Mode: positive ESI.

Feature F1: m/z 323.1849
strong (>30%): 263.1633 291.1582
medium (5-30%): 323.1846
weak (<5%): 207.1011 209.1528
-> Fragment formulas: 291.1582 C17H23O4+, 263.1633 C16H23O3+. Likely formula C18H26O5 ([M+H]+, ion C18H27O5+). Estimated probability 0.97. tR 9.2 min.

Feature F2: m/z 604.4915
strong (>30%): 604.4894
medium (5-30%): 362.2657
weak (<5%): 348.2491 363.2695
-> Likely formula C35H67NO5 ([M+Na]+, ion C35H67NNaO5+). Class: Carboxylic acids and derivatives. Estimated probability 0.98. tR 11.2 min.
Structure candidates for C35H67NO5 [M+Na]+, most likely first: 2-(9-pentadecanoyloxyoctadecanoylamino)acetic acid, CCCCCCCCCCCCCCC(=O)OC(CCCCCCCCC)CCCCCCCC(=O)NCC(=O)O: 18%; CCCCCCCCCCCCCCCC(CC(=O)NCC(=O)O)OC(=O)CCCCCCCCCCCC(C)C (in silico): 3%; COC(=O)CNC(=O)CC(CCCCCCCCCCCC(C)C)OC(=O)CCCCCCCCCCCC(C)C (in silico): 3%; CC(C)CCCCCCCCCCCCC(CC(=O)NCC(=O)O)OC(=O)CCCCCCCCCCCC(C)C (in silico): 3%; other: 73%

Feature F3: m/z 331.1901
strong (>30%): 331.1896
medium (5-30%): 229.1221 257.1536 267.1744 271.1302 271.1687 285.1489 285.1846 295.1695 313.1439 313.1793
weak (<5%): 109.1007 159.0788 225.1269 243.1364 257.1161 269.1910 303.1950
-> Assigned ions: 313.1793 C20H25O3+, 285.1846 C19H25O2+, 271.1687 C18H23O2+. Ion formula C20H27O4+; adduct and structure open. Estimated probability 1.00. tR 7.7 min.

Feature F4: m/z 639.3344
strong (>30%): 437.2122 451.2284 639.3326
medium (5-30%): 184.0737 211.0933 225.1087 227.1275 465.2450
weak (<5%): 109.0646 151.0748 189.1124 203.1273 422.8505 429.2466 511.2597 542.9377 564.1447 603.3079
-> Likely formula C31H52O12 ([M+Na]+, ion C31H52NaO12+). Class: Glycerolipids. Estimated probability 0.96. tR 9.5 min.

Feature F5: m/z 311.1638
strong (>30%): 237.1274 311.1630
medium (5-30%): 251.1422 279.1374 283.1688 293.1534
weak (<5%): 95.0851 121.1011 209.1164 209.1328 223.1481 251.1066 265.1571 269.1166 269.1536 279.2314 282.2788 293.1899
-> Fragments: 279.1374 C19H19O2+, 251.1422 C18H19O+, 237.1274 C17H17O+. Ion formula C20H23O3+; adduct and structure open. Estimated probability 0.99. tR 8.5 min.

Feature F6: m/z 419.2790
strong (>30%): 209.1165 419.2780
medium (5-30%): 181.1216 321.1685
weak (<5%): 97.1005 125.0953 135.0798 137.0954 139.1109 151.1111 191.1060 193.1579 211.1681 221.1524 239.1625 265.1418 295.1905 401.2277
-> Assigned ions: 321.1685 C18H25O5+, 211.1681 C13H23O2+, 209.1165 C12H17O3+, 181.1216 C11H17O2+. Ion formula C25H39O5+; adduct and structure open. Class: Prenol lipids. Estimated probability 1.00. tR 9.1 min.

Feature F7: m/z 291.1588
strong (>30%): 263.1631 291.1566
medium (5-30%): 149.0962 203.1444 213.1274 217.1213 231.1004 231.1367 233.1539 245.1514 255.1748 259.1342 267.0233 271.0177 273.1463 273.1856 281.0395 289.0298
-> Peaks explained: 263.1631 C16H23O3+, 231.1367 C15H19O2+, 231.1004 C14H15O3+, 217.1213 C14H17O2+, 213.1274 C15H17O+, 149.0962 C10H13O+. Ion formula C17H23O4+; adduct and structure open. Estimated probability 0.99. tR 8.2 min.
Structure candidates for C17H22O4 [M+H]+, most likely first: CC1(C)CC(=O)C2(CC3=C(CC(C)(C)CC3=O)O2)C(=O)C1: 19%; other: 81%

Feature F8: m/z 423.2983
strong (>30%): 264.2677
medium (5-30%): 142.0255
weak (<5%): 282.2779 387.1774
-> Main product ions: 264.2677 C18H34N+, 142.0255 C2H9NO4P+. Level 3: C20H43N2O5P | [M+H]+ | Sphingosyl PE (d18:1) or isomer | CCCCCCCCCCCCCC=CC(O)C(N)COP(=O)([O-])OCC[NH3+] Chain, branch and double-bond positions are not determined. tR 7.7 min.

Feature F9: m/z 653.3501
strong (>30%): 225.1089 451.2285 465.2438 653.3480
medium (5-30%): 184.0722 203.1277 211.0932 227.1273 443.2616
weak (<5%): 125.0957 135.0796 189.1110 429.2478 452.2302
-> Fragment formulas: 465.2438 C23H38NaO8+, 451.2285 C22H36NaO8+. Likely formula C32H54O12 ([M+Na]+, ion C32H54NaO12+). Estimated probability 0.99. tR 9.7 min.

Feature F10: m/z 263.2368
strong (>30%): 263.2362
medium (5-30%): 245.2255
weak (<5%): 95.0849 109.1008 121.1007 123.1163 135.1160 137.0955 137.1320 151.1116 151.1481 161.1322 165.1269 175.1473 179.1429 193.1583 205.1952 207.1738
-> Peaks explained: 245.2255 C18H29+, 207.1738 C14H23O+, 179.1429 C12H19O+, 151.1116 C10H15O+. Ion formula C18H31O+; adduct and structure open. Estimated probability 1.00. tR 10.7 min.

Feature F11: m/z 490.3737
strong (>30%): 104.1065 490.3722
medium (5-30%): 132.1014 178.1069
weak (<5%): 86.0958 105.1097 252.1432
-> Assigned ions: 178.1069 C7H16NO4+, 132.1014 C6H14NO2+, 104.1065 C5H14NO+. Ion formula C26H52NO7+; adduct and structure open. Estimated probability 0.99. tR 9.0 min.

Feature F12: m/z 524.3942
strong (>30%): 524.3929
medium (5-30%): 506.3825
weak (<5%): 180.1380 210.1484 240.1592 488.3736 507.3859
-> Peaks explained: 506.3825 C30H52NO5+, 210.1484 C12H20NO2+, 180.1380 C11H18NO+. Ion formula C30H54NO6+; adduct and structure open. Estimated probability 0.99. tR 8.7 min.

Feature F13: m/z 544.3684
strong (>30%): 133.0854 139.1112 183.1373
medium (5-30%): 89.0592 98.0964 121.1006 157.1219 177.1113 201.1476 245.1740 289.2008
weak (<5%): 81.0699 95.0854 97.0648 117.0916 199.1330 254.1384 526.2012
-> Fragments: 183.1373 C11H19O2+, 139.1112 C9H15O+, 133.0854 C6H13O3+. Likely formula C25H50O11 ([M+NH4]+, ion C25H54NO11+). Estimated probability 0.97. tR 6.3 min.

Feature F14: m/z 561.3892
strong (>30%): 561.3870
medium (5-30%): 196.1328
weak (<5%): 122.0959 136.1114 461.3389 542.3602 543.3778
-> Fragments: 543.3778 C32H51N2O5+, 196.1328 C11H18NO2+, 122.0959 C8H12N+. Best formula C32H52N2O6 as [M+H]+; not identified further. tR 7.1 min.

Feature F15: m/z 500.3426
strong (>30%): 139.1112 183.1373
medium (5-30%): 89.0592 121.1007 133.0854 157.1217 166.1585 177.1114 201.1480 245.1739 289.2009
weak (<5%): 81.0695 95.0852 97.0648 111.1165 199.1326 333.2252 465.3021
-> Peaks explained: 183.1373 C11H19O2+, 139.1112 C9H15O+, 133.0854 C6H13O3+. Likely formula C23H46O10 ([M+NH4]+, ion C23H50NO10+). Estimated probability 0.98. tR 6.2 min.

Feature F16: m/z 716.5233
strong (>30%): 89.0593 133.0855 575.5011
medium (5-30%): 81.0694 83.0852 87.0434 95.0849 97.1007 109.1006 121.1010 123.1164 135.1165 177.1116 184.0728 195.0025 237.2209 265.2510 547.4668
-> Assigned ions: 575.5011 C37H67O4+, 265.2510 C18H33O+, 237.2209 C16H29O+, 184.0728 C5H15NO4P+, 135.1165 C10H15+, 95.0849 C7H11+. Ion formula C39H75NO8P+; adduct and structure open. Class: Glycerophospholipids. Estimated probability 0.93. tR 10.5 min.

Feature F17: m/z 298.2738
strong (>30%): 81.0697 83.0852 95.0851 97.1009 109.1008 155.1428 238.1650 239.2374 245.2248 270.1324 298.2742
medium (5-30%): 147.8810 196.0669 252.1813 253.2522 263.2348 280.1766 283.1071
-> Fragment formulas: 155.1428 C10H19O+, 109.1008 C8H13+, 95.0851 C7H11+, 81.0697 C6H9+. Ion formula C18H36NO2+; adduct and structure open. Estimated probability 0.99. tR 9.7 min.

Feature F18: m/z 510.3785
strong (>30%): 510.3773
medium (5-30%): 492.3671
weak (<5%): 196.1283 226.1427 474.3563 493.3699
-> Ion formula C29H52NO6+; adduct and structure open. Estimated probability 0.99. tR 8.6 min.
Structure candidates for C29H51NO6 [M+H]+, most likely first: CCCCCCCCCCCCCCCCCC1(C)OC(=O)C(CN2C(=O)CCC2C(=O)OC)C1O: 11%; CCCCCCCC(O)CCCCCCC(C(=O)O)C(O)CCC1(O)CC(CC2=CCN=C2)CC1O: 7%; other: 82%

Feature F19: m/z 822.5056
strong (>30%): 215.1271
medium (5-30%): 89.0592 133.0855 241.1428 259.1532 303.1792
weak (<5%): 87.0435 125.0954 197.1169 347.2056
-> Fragment formulas: 259.1532 C13H23O5+, 215.1271 C11H19O4+, 89.0592 C4H9O2+. Likely formula C37H72O18 ([M+NH4]+, ion C37H76NO18+). Estimated probability 0.95. tR 6.4 min.
Structure candidates for C37H72O18 [M+NH4]+, most likely first: O=C(O)CCCCCCCC(=O)OCCOCCOCCOCCOCCOCCOCCOCCOCCOCCOCCOCCOCCOCCO (in silico): 17%; other: 83%

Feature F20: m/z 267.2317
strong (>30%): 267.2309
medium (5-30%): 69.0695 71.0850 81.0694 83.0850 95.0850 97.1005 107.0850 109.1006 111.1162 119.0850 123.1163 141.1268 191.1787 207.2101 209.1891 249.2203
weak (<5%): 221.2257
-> Peaks explained: 249.2203 C17H29O+, 141.1268 C9H17O+, 119.0850 C9H11+, 107.0850 C8H11+. Ion formula C17H31O2+; adduct and structure open. Estimated probability 0.99. tR 9.6 min.

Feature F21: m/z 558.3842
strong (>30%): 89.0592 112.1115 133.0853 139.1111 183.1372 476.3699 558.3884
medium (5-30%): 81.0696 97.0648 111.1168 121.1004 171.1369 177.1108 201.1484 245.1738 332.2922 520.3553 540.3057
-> Ion formula C26H56NO11+; adduct and structure open. Estimated probability 1.00. tR 7.5 min.

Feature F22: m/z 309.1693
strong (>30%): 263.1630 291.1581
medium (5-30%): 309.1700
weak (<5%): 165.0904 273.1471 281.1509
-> Fragment formulas: 291.1581 C17H23O4+, 263.1630 C16H23O3+. Likely formula C17H24O5 ([M+H]+, ion C17H25O5+). Estimated probability 0.91. tR 8.2 min.

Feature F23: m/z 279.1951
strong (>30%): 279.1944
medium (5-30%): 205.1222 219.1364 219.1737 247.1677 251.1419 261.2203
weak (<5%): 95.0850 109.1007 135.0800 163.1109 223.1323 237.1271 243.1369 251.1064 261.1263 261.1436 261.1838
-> Main product ions: 247.1677 C16H23O2+, 223.1323 C13H19O3+, 219.1737 C15H23O+, 219.1364 C14H19O2+, 205.1222 C13H17O2+, 109.1007 C8H13+. Ion formula C17H27O3+; adduct and structure open. Estimated probability 0.99. tR 9.2 min.

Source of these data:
Source given for the study: environmental samples
MS platform: LTQ Orbitrap Elite
Preparation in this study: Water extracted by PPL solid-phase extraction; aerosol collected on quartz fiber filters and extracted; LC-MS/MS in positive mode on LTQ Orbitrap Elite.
Setting: surf zone
Method: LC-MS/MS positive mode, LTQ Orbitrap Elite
Material: seawater or river water
Extract: PPL solid-phase extraction
Latitude and longitude as deposited: 32.87 N, 117.26 W
Title: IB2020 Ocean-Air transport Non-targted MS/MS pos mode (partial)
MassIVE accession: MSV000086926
